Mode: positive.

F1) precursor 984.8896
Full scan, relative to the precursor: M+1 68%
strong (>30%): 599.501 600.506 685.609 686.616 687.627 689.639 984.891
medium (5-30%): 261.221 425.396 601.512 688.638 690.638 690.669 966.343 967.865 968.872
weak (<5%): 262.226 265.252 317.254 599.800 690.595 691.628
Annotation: The ion is C63H118NO6+. Class: Glycerolipids. (p = 1.00). Observed at 10.5 min. CE 20.
Fragment ions: 261.221 C18H29O+; 599.501 C39H67O4+; 685.609 C45H81O4+; 687.627 C45H83O4+; 688.638 C45H84O4+•; 690.638 C44H84NO4+; 690.669 C49H86O+•; 967.865 C63H115O6+ (loss of NH3); 968.872 C63H116O6+•; 984.891 C63H118NO6+ (precursor)

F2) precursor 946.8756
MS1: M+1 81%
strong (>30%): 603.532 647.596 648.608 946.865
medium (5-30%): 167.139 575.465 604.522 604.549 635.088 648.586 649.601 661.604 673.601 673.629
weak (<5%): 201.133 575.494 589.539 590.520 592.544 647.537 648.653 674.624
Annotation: The ion is C60H116NO6+. Class: Glycerolipids. (p = 0.97). Observed at 10.5 min. CE 20.
Fragment ions: 603.532 C39H71O4+; 604.549 C35H74NO6+; 647.596 C42H79O4+; 661.604 C42H79NO4+•

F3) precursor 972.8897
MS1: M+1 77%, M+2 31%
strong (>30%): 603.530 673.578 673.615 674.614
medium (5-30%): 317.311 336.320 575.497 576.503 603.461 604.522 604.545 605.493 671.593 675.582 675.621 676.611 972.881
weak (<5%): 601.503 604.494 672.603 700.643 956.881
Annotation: Lipid: TG 59:3 (C62H114O6, [M+NH4]+). Observed at 10.5 min. CE 20.
Fragment ions: 604.494 C37H66NO5+; 604.545 C39H72O4+•; 673.578 C43H77O5+; 673.615 C44H81O4+; 675.582 C42H77NO5+•

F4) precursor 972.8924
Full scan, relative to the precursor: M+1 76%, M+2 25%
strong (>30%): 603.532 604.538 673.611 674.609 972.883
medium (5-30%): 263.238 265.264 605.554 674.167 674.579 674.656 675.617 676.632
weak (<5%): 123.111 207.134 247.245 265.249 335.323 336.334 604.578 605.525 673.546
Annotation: The ion is C62H118NO6+. Class: Glycerolipids. (p = 0.98). Observed at 10.5 min. CE 20.
Fragment ions: 263.238 C18H31O+; 603.532 C39H71O4+; 605.554 C39H73O4+; 673.611 C44H81O4+; 674.609 C43H80NO4+; 675.617 C43H81NO4+•

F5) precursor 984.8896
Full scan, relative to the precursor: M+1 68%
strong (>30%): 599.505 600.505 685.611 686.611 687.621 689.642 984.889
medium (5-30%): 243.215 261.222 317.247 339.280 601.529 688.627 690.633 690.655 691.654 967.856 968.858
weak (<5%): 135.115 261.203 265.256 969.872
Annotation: The ion is C63H118NO6+. Class: Glycerolipids. (p = 1.00). Observed at 10.5 min. CE 20.
Fragment ions: 261.222 C18H29O+; 317.247 C21H33O2+; 599.505 C39H67O4+; 685.611 C45H81O4+; 686.611 C44H80NO4+; 689.642 C45H85O4+; 968.858 C62H114NO6+ (loss of CH4); 984.889 C63H118NO6+ (precursor)

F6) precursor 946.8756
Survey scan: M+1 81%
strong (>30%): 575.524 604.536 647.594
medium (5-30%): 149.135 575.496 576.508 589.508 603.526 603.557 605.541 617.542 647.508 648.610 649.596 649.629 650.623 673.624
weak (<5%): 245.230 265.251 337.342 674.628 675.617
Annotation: The ion is C60H116NO6+. Class: Glycerolipids. (p = 0.96). Observed at 10.5 min. CE 20.
Fragment ions: 575.524 C34H71O6+; 603.526 C38H69NO4+•; 603.557 C36H75O6+; 647.594 C42H79O4+

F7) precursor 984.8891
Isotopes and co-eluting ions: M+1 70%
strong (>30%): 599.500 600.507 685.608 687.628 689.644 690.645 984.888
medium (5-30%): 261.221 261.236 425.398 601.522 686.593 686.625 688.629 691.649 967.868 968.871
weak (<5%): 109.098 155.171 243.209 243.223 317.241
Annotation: The ion is C63H118NO6+. Class: Glycerolipids. (p = 1.00). Observed at 10.5 min. CE 20.
Fragment ions: 261.221 C18H29O+; 425.398 C27H53O3+; 599.500 C39H67O4+; 601.522 C39H69O4+; 686.625 C41H84NO6+; 687.628 C45H83O4+; 689.644 C45H85O4+; 967.868 C63H115O6+ (loss of NH3); 984.888 C63H118NO6+ (precursor)

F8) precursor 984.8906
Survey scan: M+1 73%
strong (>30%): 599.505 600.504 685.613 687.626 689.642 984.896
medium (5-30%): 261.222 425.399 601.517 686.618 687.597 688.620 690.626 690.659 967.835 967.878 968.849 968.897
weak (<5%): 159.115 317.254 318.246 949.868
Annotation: triacylglycerol; TG 60:4; C63H114O6; [M+NH4]+. Observed at 10.5 min. CE 20.
Fragment ions: 261.222 C18H29O+; 425.399 C27H53O3+; 599.505 C39H67O4+; 601.517 C39H69O4+; 685.613 C45H81O4+; 687.626 C45H83O4+; 688.620 C44H82NO4+; 689.642 C45H85O4+; 984.896 C63H118NO6+ (precursor)

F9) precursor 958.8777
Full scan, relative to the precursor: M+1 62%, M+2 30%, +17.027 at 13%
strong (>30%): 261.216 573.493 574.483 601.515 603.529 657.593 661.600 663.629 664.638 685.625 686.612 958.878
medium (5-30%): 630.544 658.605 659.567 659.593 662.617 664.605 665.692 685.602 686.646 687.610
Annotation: The ion is C61H116NO6+. Class: Glycerolipids. (p = 0.97). Observed at 10.5 min. CE 20.
Fragment ions: 574.483 C36H64NO4+; 630.544 C40H72NO4+; 661.600 C42H79NO4+•; 663.629 C43H83O4+; 665.692 C48H89+; 685.602 C44H79NO4+•; 686.612 C44H80NO4+; 686.646 C45H84NO3+; 958.878 C61H116NO6+ (precursor)

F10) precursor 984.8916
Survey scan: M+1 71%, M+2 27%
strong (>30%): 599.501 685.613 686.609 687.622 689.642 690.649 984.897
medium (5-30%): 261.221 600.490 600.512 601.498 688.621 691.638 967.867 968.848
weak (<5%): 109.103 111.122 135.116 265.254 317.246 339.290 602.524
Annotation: The ion is C63H118NO6+. (p = 1.00). Observed at 10.5 min. CE 20.
Fragment ions: 135.116 C10H15+; 261.221 C18H29O+; 265.254 C18H33O+; 317.246 C21H33O2+; 599.501 C39H67O4+; 600.512 C39H68O4+•; 685.613 C45H81O4+; 686.609 C44H80NO4+; 688.621 C44H82NO4+; 689.642 C45H85O4+; 967.867 C63H115O6+ (loss of NH3); 984.897 C63H118NO6+ (precursor)

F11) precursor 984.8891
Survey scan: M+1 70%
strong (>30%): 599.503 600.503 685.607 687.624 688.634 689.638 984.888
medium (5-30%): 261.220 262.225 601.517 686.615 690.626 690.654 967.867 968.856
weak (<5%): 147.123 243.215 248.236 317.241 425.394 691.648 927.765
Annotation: [M+NH4]+ of TG 60:4, C63H114O6 (rule-based lipid annotation). Observed at 10.5 min. CE 20.
Fragment ions: 261.220 C18H29O+; 599.503 C39H67O4+; 601.517 C39H69O4+; 688.634 C45H84O4+•; 967.867 C63H115O6+ (loss of NH3); 984.888 C63H118NO6+ (precursor)

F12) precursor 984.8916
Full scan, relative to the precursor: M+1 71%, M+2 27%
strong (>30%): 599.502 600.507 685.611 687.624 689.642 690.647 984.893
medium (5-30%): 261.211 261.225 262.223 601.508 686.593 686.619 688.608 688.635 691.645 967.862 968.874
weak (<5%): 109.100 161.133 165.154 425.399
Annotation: triacylglycerol; TG 60:4; C63H114O6; [M+NH4]+. Sum composition; the individual chains are not resolved. Observed at 10.5 min. CE 20.
Fragment ions: 109.100 C8H13+; 161.133 C12H17+; 425.399 C27H53O3+; 599.502 C39H67O4+; 685.611 C45H81O4+; 686.619 C45H82O4+•; 688.635 C45H84O4+•; 689.642 C45H85O4+; 984.893 C63H118NO6+ (precursor)

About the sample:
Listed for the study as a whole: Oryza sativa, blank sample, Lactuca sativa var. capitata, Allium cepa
Instrument: Waters Xevo G2 Q-Tof
Sample metadata: cultivar: Kizakino natane; tissue: seed; organism: Brassica napus
Study: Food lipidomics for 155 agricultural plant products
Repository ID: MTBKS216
